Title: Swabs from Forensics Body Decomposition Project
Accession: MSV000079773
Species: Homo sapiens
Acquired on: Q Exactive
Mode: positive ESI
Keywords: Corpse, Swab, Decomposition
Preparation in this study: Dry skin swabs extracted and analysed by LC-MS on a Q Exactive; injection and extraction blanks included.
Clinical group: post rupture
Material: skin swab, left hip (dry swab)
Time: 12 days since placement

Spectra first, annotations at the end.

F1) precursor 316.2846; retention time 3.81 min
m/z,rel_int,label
81.0704,285,C6H9+
83.0860,295,C6H11+
86.0969,143,
93.0703,146,C7H9+
95.0859,258,C7H11+
97.1016,352,C7H13+
107.0859,137,C8H11+
109.1014,213,C8H13+
111.1171,169,C8H15+
119.0857,141,C9H11+
121.1013,130,C9H13+
133.1012,181,
137.0960,215,C9H13O+
147.1166,135,C11H15+
245.2262,197,C18H29+
263.2364,193,C18H31O+
298.2731,206,C18H36NO2+
316.2840,999,C18H38NO3+ precursor
F2) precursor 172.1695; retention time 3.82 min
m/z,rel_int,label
81.0704,24,C6H9+
83.0860,25,C6H11+
102.0916,54,C5H12NO+
109.1014,306,C8H13+
116.1071,557,C6H14NO+
117.1105,42,
172.1693,999,C10H22NO+ precursor
F3) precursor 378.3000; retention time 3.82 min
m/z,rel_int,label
81.0704,106,C6H9+
86.0969,86,C5H12N+
93.0703,79,C7H9+
95.0859,72,C7H11+
105.0702,54,C8H9+
107.0858,66,C8H11+
119.0857,53,C9H11+
121.1013,200,C9H13+
135.1167,80,C10H15+
145.1011,58,C11H13+
163.1116,131,C11H15O+
181.1221,119,C11H17O2+
241.1430,105,
292.2266,67,C18H30NO2+
344.2586,63,C22H34NO2+
361.2877,56,
362.2718,74,C22H36NO3+
378.3007,999,C23H40NO3+ precursor
F4) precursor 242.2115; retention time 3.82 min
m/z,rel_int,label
177.0020,51,
182.1902,984,C12H24N+
183.1936,151,
217.0256,47,
242.2112,999,C14H28NO2+ precursor
F5) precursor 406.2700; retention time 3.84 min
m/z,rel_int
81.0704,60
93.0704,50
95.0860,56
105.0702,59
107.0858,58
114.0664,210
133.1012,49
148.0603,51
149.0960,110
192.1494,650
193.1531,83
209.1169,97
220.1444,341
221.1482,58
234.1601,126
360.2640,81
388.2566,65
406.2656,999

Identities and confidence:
F1 (316.2846): Composition C18H38NO3+; not identified further.
F2 (172.1695): C10H22NO+; most likely C10H21NO as [M+H]+. No structure assigned.
F3 (378.3000): Composition C23H40NO3+; not identified further.
F4 (242.2115): C14H28NO2+; most likely C14H27NO2 as [M+H]+. No structure assigned.
F5 (406.2700): No annotation.
